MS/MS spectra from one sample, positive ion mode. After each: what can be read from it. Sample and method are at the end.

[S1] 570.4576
554.4345; 41 / 553.4309; 88 C29H61O9+ / 371.2269; 108 C16H35O9+ / 271.2626; 41 C17H35O2+ / 183.2106; 38 C13H27+ / 177.1120; 221 C8H17O4+ / 134.0893; 51 / 133.0859; 652 / 117.0912; 68 C6H13O2+ / 97.1016; 39 C7H13+ / 90.0635; 49 / 89.0602; 1000 C4H9O2+ / 87.0445; 53 C4H7O2+ / 85.1017; 198 C6H13+
Result: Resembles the [M+NH4]+ spectrum of Polidocanol (CCCCCCCCCCCCOCCOCCOCCOCCOCCOCCOCCOCCOCCO, m/z 600.4681); the precursor differs by -CH2O. Likely C29H60O9, observed as [M+NH4]+. The scaffold is a hypothesis. Elutes at 5.7 min.

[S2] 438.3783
422.3554; 68 / 421.3519; 203 C23H49O6+ / 271.2625; 24 / 240.1520; 58 / 239.1486; 446 C10H23O6+ / 195.1224; 48 C8H19O5+ / 183.2104; 26 / 177.1120; 110 / 151.0963; 50 C6H15O4+ / 134.0893; 43 / 133.0859; 631 / 90.0634; 46 / 89.0602; 1000 / 85.1017; 169 C6H13+
Result: Likely formula C23H48O6 ([M+NH4]+, ion C23H52NO6+). Elutes at 5.7 min.
Ranked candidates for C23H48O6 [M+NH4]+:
  2-[2-[2-[2-(2-tridecoxyethoxy)ethoxy]ethoxy]ethoxy]ethanol, CCCCCCCCCCCCCOCCOCCOCCOCCOCCO 30%
  not listed 70%

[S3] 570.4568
554.4338; 38 / 553.4303; 88 C29H61O9+ / 371.2270; 110 C16H35O9+ / 271.2626; 37 C17H35O2+ / 221.1380; 45 C10H21O5+ / 183.2106; 44 C13H27+ / 177.1119; 204 C8H17O4+ / 134.0892; 46 / 133.0859; 633 / 117.0911; 52 C6H13O2+ / 90.0635; 51 / 89.0601; 1000 C4H9O2+ / 87.0445; 52 C4H7O2+ / 85.1017; 209 C6H13+
Result: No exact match. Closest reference: Polidocanol, CCCCCCCCCCCCOCCOCCOCCOCCOCCOCCOCCOCCOCCO ([M+NH4]+ 600.4681), shifted by -30.0106 (-CH2O). So [M+NH4]+ of C29H60O9. The link is tentative. Elutes at 5.6 min.

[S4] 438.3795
422.3565; 143 / 421.3519; 359 C23H49O6+ / 239.1487; 530 C10H23O6+ / 177.1119; 153 / 133.0859; 740 / 123.1184; 74 / 121.1013; 77 / 109.1016; 109 C8H13+ / 107.0868; 74 / 97.1026; 76 / 95.0859; 138 C7H11+ / 89.0602; 1000 / 85.1017; 253 C6H13+ / 81.0704; 98 C6H9+
Result: Likely formula C23H48O6 ([M+NH4]+, ion C23H52NO6+). Elutes at 6.0 min.
Ranked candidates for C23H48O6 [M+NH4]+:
  2-[2-[2-[2-(2-tridecoxyethoxy)ethoxy]ethoxy]ethoxy]ethanol, CCCCCCCCCCCCCOCCOCCOCCOCCOCCO 30%
  not listed 70%

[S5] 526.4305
510.4075; 58 / 509.4041; 140 C27H57O8+ / 327.2006; 181 C14H31O8+ / 315.2886; 40 / 271.2625; 45 C17H35O2+ / 221.1381; 39 / 183.2106; 45 C13H27+ / 177.1119; 199 / 134.0893; 45 / 133.0858; 697 / 90.0635; 54 / 89.0601; 1000 / 87.0445; 37 / 85.1017; 212 C6H13+
Result: Likely formula C27H56O8 ([M+NH4]+, ion C27H60NO8+). Elutes at 5.6 min.
Ranked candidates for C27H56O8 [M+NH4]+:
  CCCCCCCCCCCCCOCCOCCOCCOCCOCCOCCOCCO 19%
  CCCCCCCCCCCC(C)OCCOCCOCCOCCOCCOCCOCCO (in silico) 10%
  not listed 71%

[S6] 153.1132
153.1132; 531 precursor / 137.1069; 45 / 136.0868; 287 C7H10N3+ / 114.1028; 46 C5H12N3+ / 113.0896; 49 / 112.0872; 1000 C5H10N3+ / 111.0920; 440 C6H11N2+ / 111.0794; 352 / 110.0716; 289 C5H8N3+ / 109.0763; 102 C6H9N2+ / 97.0764; 81 C5H9N2+ / 95.0607; 203 C5H7N2+ / 85.0765; 127 C4H9N2+ / 83.0609; 61 C4H7N2+
Result: Composition C7H13N4+; not identified further. Elutes at 6.3 min.

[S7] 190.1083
190.1084; 336 precursor / 173.0820; 124 C9H9N4+ / 150.1024; 106 C8H12N3+ / 150.0888; 122 / 149.0820; 1000 C7H9N4+ / 148.0867; 247 C8H10N3+ / 124.0871; 146 C6H10N3+ / 122.0715; 121 C6H8N3+ / 111.0795; 107 / 110.0716; 173 C5H8N3+ / 109.0763; 108 C6H9N2+ / 108.0560; 169 C5H6N3+ / 107.0607; 157 C6H7N2+ / 80.0500; 119 C5H6N+
Result: Composition C9H12N5+; not identified further. Elutes at 6.2 min.

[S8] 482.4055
466.3809; 92 / 465.3779; 229 C25H53O7+ / 437.3490; 70 C23H49O7+ / 283.1747; 289 C12H27O7+ / 177.1120; 215 / 134.0911; 50 / 133.0859; 646 / 111.0808; 64 C7H11O+ / 97.1015; 67 C7H13+ / 95.0869; 66 / 90.0644; 53 / 89.0602; 1000 / 85.1017; 252 C6H13+ / 81.0704; 51 C6H9+
Result: Likely formula C25H52O7 ([M+NH4]+, ion C25H56NO7+). Elutes at 6.0 min.
Ranked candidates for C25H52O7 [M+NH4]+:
  CCCCCCCCCCCCCOCCOCCOCCOCCOCCOCCO 30%
  CC(C)CCCCCCCCCCOCCOCCOCCOCCOCCOCCO 9%
  not listed 61%

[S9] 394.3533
378.3313; 131 / 377.3253; 430 C21H45O5+ / 195.1226; 753 C8H19O5+ / 177.1127; 107 / 159.1169; 113 C12H15+ / 145.1030; 125 / 133.1029; 101 / 133.0860; 529 / 109.1014; 112 C8H13+ / 95.0860; 175 C7H11+ / 89.0602; 1000 / 85.1017; 302 C6H13+ / 83.0860; 102 C6H11+ / 81.0705; 171 C6H9+
Result: Likely formula C21H44O5 ([M+NH4]+, ion C21H48NO5+). Elutes at 6.0 min.
Ranked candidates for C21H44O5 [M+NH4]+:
  2-[2-[2-(2-tridecoxyethoxy)ethoxy]ethoxy]ethanol, CCCCCCCCCCCCCOCCOCCOCCOCCO 30%
  2-[2-[2-[2-(11-methyldodecoxy)ethoxy]ethoxy]ethoxy]ethanol, CC(C)CCCCCCCCCCOCCOCCOCCOCCO 5%
  not listed 65%

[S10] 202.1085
202.1086; 310 precursor / 179.0927; 132 / 175.0978; 46 C9H11N4+ / 163.0975; 46 C8H11N4+ / 162.0891; 92 / 161.0821; 1000 C8H9N4+ / 136.0868; 51 C7H10N3+ / 135.0664; 41 / 134.0713; 72 C7H8N3+ / 122.0714; 48 C6H8N3+ / 121.0640; 51 / 120.0558; 173 C6H6N3+ / 93.0452; 63 C5H5N2+ / 79.0295; 60 C4H3N2+
Result: Composition C10H12N5+; not identified further. Elutes at 6.0 min.

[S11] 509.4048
466.3816; 25 / 465.3778; 127 C25H53O7+ / 327.2004; 35 / 283.1746; 132 C12H27O7+ / 177.1119; 162 / 134.0892; 38 / 133.0859; 593 / 117.0910; 33 / 97.1015; 30 / 95.0859; 33 / 90.0634; 43 / 89.0601; 1000 / 87.0445; 40 / 85.1017; 181 C6H13+
Result: Likely formula C27H56O8 ([M+H]+, ion C27H57O8+). Elutes at 5.6 min.
Ranked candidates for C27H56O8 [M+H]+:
  CCCCCCCCCCCCCOCCOCCOCCOCCOCCOCCOCCO 13%
  CC(C)CCCCCCCCCCOCCOCCOCCOCCOCCOCCOCCO 9%
  not listed 78%

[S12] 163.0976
163.0975; 901 precursor / 140.0818; 139 / 136.0868; 316 C7H10N3+ / 124.0875; 106 C6H10N3+ / 123.0794; 344 / 122.0715; 1000 C6H8N3+ / 121.0637; 87 / 106.0371; 87 / 105.0338; 842 / 97.0764; 103 C5H9N2+ / 95.0608; 121 C5H7N2+ / 83.0608; 108 C4H7N2+ / 82.0530; 301 / 81.0453; 376 C4H5N2+
Result: Composition C8H11N4+; not identified further. Elutes at 6.2 min.

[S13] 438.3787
422.3546; 114 / 421.3505; 343 C23H49O6+ / 409.3459; 81 / 240.1521; 68 / 239.1486; 477 C10H23O6+ / 177.1121; 134 / 151.0965; 57 C6H15O4+ / 134.0892; 53 / 133.0859; 691 / 109.1014; 71 C8H13+ / 107.0858; 54 C8H11+ / 95.0859; 83 C7H11+ / 89.0602; 1000 / 85.1017; 214 C6H13+
Result: Likely formula C23H48O6 ([M+NH4]+, ion C23H52NO6+). Class: Organooxygen compounds. Elutes at 5.8 min.
Ranked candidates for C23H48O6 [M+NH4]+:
  2-[2-[2-[2-(2-tridecoxyethoxy)ethoxy]ethoxy]ethoxy]ethanol, CCCCCCCCCCCCCOCCOCCOCCOCCOCCO 30%
  not listed 70%

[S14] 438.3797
422.3542; 127 / 421.3517; 289 C23H49O6+ / 239.1487; 410 C10H23O6+ / 177.1122; 125 / 151.0985; 62 / 134.0906; 55 / 133.0860; 710 / 109.1027; 86 / 97.1025; 69 / 95.0861; 102 C7H11+ / 89.0602; 1000 / 85.1017; 249 C6H13+ / 83.0865; 50 C6H11+ / 81.0712; 62
Result: Likely formula C23H48O6 ([M+NH4]+, ion C23H52NO6+). Class: Organooxygen compounds. Elutes at 6.2 min.
Ranked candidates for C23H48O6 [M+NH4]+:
  2-[2-[2-[2-(2-tridecoxyethoxy)ethoxy]ethoxy]ethoxy]ethanol, CCCCCCCCCCCCCOCCOCCOCCOCCOCCO 30%
  not listed 70%

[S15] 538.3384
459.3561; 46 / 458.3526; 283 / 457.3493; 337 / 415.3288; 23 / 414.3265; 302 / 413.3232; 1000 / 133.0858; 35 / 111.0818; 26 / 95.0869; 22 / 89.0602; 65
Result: Unassigned. Elutes at 6.1 min.

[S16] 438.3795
422.3581; 107 / 421.3522; 309 C23H49O6+ / 239.1486; 438 C10H23O6+ / 177.1124; 148 / 137.1341; 76 / 133.0859; 718 / 109.1014; 125 C8H13+ / 107.0859; 81 C8H11+ / 95.0859; 184 C7H11+ / 93.0713; 76 / 89.0602; 1000 / 85.1017; 261 C6H13+ / 83.0863; 86 C6H11+ / 81.0704; 157 C6H9+
Result: Likely formula C23H48O6 ([M+NH4]+, ion C23H52NO6+). Elutes at 5.9 min.
Ranked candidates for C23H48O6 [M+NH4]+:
  2-[2-[2-[2-(2-tridecoxyethoxy)ethoxy]ethoxy]ethoxy]ethanol, CCCCCCCCCCCCCOCCOCCOCCOCCOCCO 30%
  not listed 70%

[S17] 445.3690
428.3607; 414 / 427.3569; 1000 C29H47O2+ / 409.3453; 217 C29H45O+ / 287.2001; 237 C19H27O2+ / 191.1065; 397 C12H15O2+ / 175.1116; 170 C12H15O+ / 153.0909; 394 / 111.0807; 407 C7H11O+ / 109.1015; 282 C8H13+ / 107.0858; 209 C8H11+ / 95.0859; 309 C7H11+ / 95.0496; 993 C6H7O+ / 93.0704; 173 C7H9+ / 81.0704; 242 C6H9+
Result: Likely formula C29H48O3 ([M+H]+, ion C29H49O3+). Elutes at 5.9 min.

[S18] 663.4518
608.3958; 233 / 607.3898; 382 C38H56O4P+ / 552.3282; 250 / 551.3277; 529 C34H48O4P+ / 496.2694; 384 / 495.2651; 1000 C30H40O4P+ / 440.2047; 204 / 439.2025; 696 C26H32O4P+ / 383.1401; 424 C22H24O4P+ / 327.0776; 259 C18H16O4P+ / 133.0874; 110 / 117.0923; 116 / 89.0601; 212 / 85.0774; 109
Result: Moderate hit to Tris(2,4-di-tert-butylphenyl)phosphate, CC(C)(C)c1ccc(OP(=O)(Oc2ccc(C(C)(C)C)cc2C(C)(C)C)Oc2ccc(C(C)(C)C)cc2C(C)(C)C)c(C(C)(C)C)c1; C42H63O4P as [M+H]+. The formula is firmer than the structure. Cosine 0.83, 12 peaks. Elutes at 6.2 min.

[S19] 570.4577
554.4437; 58 / 553.4334; 121 C29H61O9+ / 447.3554; 46 / 371.2291; 90 C16H35O9+ / 221.1415; 45 / 177.1121; 229 C8H17O4+ / 134.0906; 62 / 133.0859; 720 / 117.0924; 70 / 99.1182; 57 / 89.0601; 1000 C4H9O2+ / 87.0445; 91 C4H7O2+ / 85.1016; 215 C6H13+ / 83.0868; 46
Result: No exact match. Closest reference: Polidocanol, CCCCCCCCCCCCOCCOCCOCCOCCOCCOCCOCCOCCOCCO ([M+NH4]+ 600.4681), shifted by -30.0106 (-CH2O). Likely C29H60O9, observed as [M+NH4]+. The formula is firmer than the structure. Elutes at 6.2 min.

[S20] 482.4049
466.3820; 72 / 465.3785; 194 C25H53O7+ / 284.1785; 51 / 283.1748; 298 C12H27O7+ / 271.2625; 45 / 239.1485; 47 C10H23O6+ / 177.1121; 212 / 134.0892; 49 / 133.0859; 660 / 97.1016; 36 / 90.0635; 51 / 89.0602; 1000 / 85.1017; 191 C6H13+ / 81.0704; 43 C6H9+
Result: Likely formula C25H52O7 ([M+NH4]+, ion C25H56NO7+). Elutes at 5.7 min.
Ranked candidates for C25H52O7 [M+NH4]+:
  CCCCCCCCCCCCCOCCOCCOCCOCCOCCOCCO 30%
  CC(C)CCCCCCCCCCOCCOCCOCCOCCOCCOCCO 12%
  not listed 58%

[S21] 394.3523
378.3318; 82 / 377.3259; 281 C21H45O5+ / 196.1260; 79 / 195.1226; 729 C8H19O5+ / 177.1119; 114 / 159.1167; 88 C12H15+ / 151.0964; 82 C6H15O4+ / 145.1011; 104 C11H13+ / 133.1006; 65 / 133.0859; 491 / 107.0706; 72 C4H11O3+ / 89.0602; 1000 / 85.1017; 191 C6H13+ / 81.0704; 94 C6H9+
Result: Likely formula C21H44O5 ([M+NH4]+, ion C21H48NO5+). Class: Organooxygen compounds. Elutes at 5.7 min.
Ranked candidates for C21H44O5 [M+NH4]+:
  2-[2-[2-(2-tridecoxyethoxy)ethoxy]ethoxy]ethanol, CCCCCCCCCCCCCOCCOCCOCCOCCO 30%
  2-[2-[2-[2-(11-methyldodecoxy)ethoxy]ethoxy]ethoxy]ethanol, CC(C)CCCCCCCCCCOCCOCCOCCOCCO 5%
  not listed 65%

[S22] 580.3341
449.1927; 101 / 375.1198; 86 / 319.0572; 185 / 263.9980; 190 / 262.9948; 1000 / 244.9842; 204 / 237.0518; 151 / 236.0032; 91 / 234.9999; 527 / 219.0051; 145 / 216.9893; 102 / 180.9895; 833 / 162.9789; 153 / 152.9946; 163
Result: No annotation. Elutes at 5.7 min.

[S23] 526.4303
509.4037; 149 C27H57O8+ / 327.2006; 156 C14H31O8+ / 211.1325; 131 C12H19O3+ / 193.1221; 125 C12H17O2+ / 177.1120; 203 / 175.1113; 93 C12H15O+ / 133.1005; 95 / 133.0859; 705 / 99.0444; 148 C5H7O2+ / 95.0859; 111 C7H11+ / 93.0703; 88 C7H9+ / 89.0602; 1000 / 85.1016; 227 C6H13+ / 81.0704; 96 C6H9+
Result: Likely formula C27H56O8 ([M+NH4]+, ion C27H60NO8+). Elutes at 5.8 min.
Ranked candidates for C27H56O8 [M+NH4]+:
  CCCCCCCCCCCCCOCCOCCOCCOCCOCCOCCOCCO 30%
  CC(C)CCCCCCCCCCOCCOCCOCCOCCOCCOCCOCCO 16%
  not listed 54%

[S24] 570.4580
553.4318; 115 C29H61O9+ / 447.3464; 78 / 371.2274; 112 C16H35O9+ / 193.1222; 97 C12H17O2+ / 177.1122; 234 C8H17O4+ / 149.0963; 63 / 133.0859; 692 / 117.0926; 82 / 109.0649; 69 C7H9O+ / 107.0861; 63 C8H11+ / 95.0871; 79 / 89.0602; 1000 C4H9O2+ / 85.1017; 238 C6H13+ / 81.0713; 86
Result: Likely formula C29H60O9 ([M+NH4]+, ion C29H64NO9+). Elutes at 6.0 min.
Ranked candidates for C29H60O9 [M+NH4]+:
  CCCCCCCCCCCCCOCCOCCOCCOCCOCCOCCOCCOCCO 30%
  CC(C)CCCCCCCCCCOCCOCCOCCOCCOCCOCCOCCOCCO 7%
  not listed 63%

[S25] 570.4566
553.4317; 105 C29H61O9+ / 371.2270; 110 C16H35O9+ / 209.1171; 154 C12H17O3+ / 193.1221; 102 C12H17O2+ / 177.1120; 250 C8H17O4+ / 167.1065; 73 C10H15O2+ / 133.0859; 682 / 117.0911; 75 C6H13O2+ / 101.0601; 80 C5H9O2+ / 97.1026; 74 / 95.0859; 96 C7H11+ / 89.0602; 1000 C4H9O2+ / 85.1017; 245 C6H13+ / 81.0704; 117 C6H9+
Result: Likely formula C29H60O9 ([M+NH4]+, ion C29H64NO9+). Class: Organooxygen compounds. Elutes at 5.8 min.
Ranked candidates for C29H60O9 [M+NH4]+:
  CCCCCCCCCCCCCOCCOCCOCCOCCOCCOCCOCCOCCO 30%
  CC(C)CCCCCCCCCCOCCOCCOCCOCCOCCOCCOCCOCCO 7%
  not listed 63%

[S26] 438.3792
422.3588; 113 / 421.3527; 298 C23H49O6+ / 394.4102; 83 / 393.3240; 37 / 239.1487; 425 C10H23O6+ / 177.1119; 119 / 133.0859; 636 / 97.1025; 71 / 95.0869; 94 / 89.0602; 1000 / 87.0454; 59 / 85.1017; 241 C6H13+ / 83.0870; 70 / 81.0713; 93
Result: Likely formula C23H48O6 ([M+NH4]+, ion C23H52NO6+). Class: Organooxygen compounds. Elutes at 6.3 min.
Ranked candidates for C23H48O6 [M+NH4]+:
  2-[2-[2-[2-(2-tridecoxyethoxy)ethoxy]ethoxy]ethoxy]ethanol, CCCCCCCCCCCCCOCCOCCOCCOCCOCCO 30%
  not listed 70%

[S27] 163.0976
163.0976; 964 precursor / 140.0816; 145 / 136.0868; 356 C7H10N3+ / 124.0871; 111 C6H10N3+ / 123.0794; 354 / 122.0715; 1000 C6H8N3+ / 121.0638; 95 / 113.9639; 105 / 105.0338; 916 / 97.0764; 134 C5H9N2+ / 95.0608; 145 C5H7N2+ / 83.0609; 119 C4H7N2+ / 82.0531; 302 / 81.0453; 398 C4H5N2+
Result: Composition C8H11N4+; not identified further. Elutes at 6.1 min.

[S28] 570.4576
553.4301; 119 C29H61O9+ / 371.2266; 87 C16H35O9+ / 177.1120; 290 C8H17O4+ / 153.0930; 64 / 133.0859; 639 / 117.0927; 65 / 112.0884; 80 / 111.0821; 68 / 95.0859; 99 C7H11+ / 93.0714; 68 / 89.0602; 1000 C4H9O2+ / 87.0454; 70 / 85.1017; 266 C6H13+ / 81.0712; 68
Result: Likely formula C29H60O9 ([M+NH4]+, ion C29H64NO9+). Elutes at 6.1 min.
Ranked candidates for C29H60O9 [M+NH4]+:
  CCCCCCCCCCCCCOCCOCCOCCOCCOCCOCCOCCOCCO 30%
  CC(C)CCCCCCCCCCOCCOCCOCCOCCOCCOCCOCCOCCO 7%
  not listed 63%

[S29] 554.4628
554.4626; 246 precursor / 510.4077; 55 / 509.4043; 143 C27H57O8+ / 327.2007; 177 C14H31O8+ / 177.1120; 210 / 134.0891; 78 / 133.0859; 689 / 95.0859; 64 C7H11+ / 93.0702; 69 C7H9+ / 90.0635; 73 / 89.0602; 1000 / 87.0445; 62 C4H7O2+ / 85.1017; 176 C6H13+ / 81.0704; 66 C6H9+
Result: Likely formula C29H60O8 ([M+NH4]+, ion C29H64NO8+). Elutes at 5.6 min.
Ranked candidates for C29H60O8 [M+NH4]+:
  CCCCCCCCCCCCCCCOCCOCCOCCOCCOCCOCCOCCO 48%
  not listed 52%

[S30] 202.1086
202.1084; 292 precursor / 179.0925; 120 / 175.0979; 45 C9H11N4+ / 163.0976; 49 C8H11N4+ / 162.0869; 93 / 161.0820; 1000 C8H9N4+ / 136.0869; 38 / 135.0664; 34 / 134.0714; 57 C7H8N3+ / 122.0719; 37 / 121.0641; 52 / 120.0557; 157 C6H6N3+ / 93.0452; 63 C5H5N2+ / 79.0296; 48 C4H3N2+
Result: Composition C10H12N5+; not identified further. Elutes at 6.3 min.

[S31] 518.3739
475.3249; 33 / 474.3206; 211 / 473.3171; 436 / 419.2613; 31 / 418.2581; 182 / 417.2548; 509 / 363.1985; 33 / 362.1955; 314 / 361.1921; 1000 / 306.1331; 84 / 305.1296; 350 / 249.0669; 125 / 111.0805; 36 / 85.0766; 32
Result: Not annotated. Elutes at 6.1 min.

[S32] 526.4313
510.4077; 48 / 509.4050; 127 C27H57O8+ / 327.2011; 181 C14H31O8+ / 283.1753; 36 / 271.2626; 36 / 221.1380; 38 / 177.1121; 206 / 134.0893; 46 / 133.0860; 675 / 117.0912; 42 C6H13O2+ / 90.0635; 46 / 89.0602; 1000 / 87.0446; 42 C4H7O2+ / 85.1017; 167 C6H13+
Result: Likely formula C27H56O8 ([M+NH4]+, ion C27H60NO8+). Elutes at 5.7 min.
Ranked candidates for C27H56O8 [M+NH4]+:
  CCCCCCCCCCCCCOCCOCCOCCOCCOCCOCCOCCO 19%
  CCCCCCCCCCCC(C)OCCOCCOCCOCCOCCOCCOCCO (in silico) 10%
  not listed 71%

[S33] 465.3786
447.3477; 43 / 421.3524; 156 C23H49O6+ / 283.1747; 73 C12H27O7+ / 239.1486; 223 C10H23O6+ / 177.1121; 142 / 133.0859; 602 / 109.1014; 50 C8H13+ / 97.1015; 44 C7H13+ / 95.0859; 66 C7H11+ / 90.0635; 43 / 89.0602; 1000 / 85.1017; 199 C6H13+ / 83.0861; 40 C6H11+ / 81.0704; 52 C6H9+
Result: Likely formula C25H52O7 ([M+H]+, ion C25H53O7+). Elutes at 5.7 min.
Ranked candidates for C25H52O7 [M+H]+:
  CCCCCCCCCCCCCOCCOCCOCCOCCOCCOCCO 30%
  CC(C)CCCCCCCCCCOCCOCCOCCOCCOCCOCCO 5%
  not listed 65%

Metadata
Source given for the study: drinking fountain
Mass spectrometer: Q Exactive
Preparation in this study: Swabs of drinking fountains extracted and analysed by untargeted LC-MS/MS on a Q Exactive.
Material: drinking fountain swab
Setting: public drinking fountain
Study: Wide MS Course Human Habitat Group 5
MassIVE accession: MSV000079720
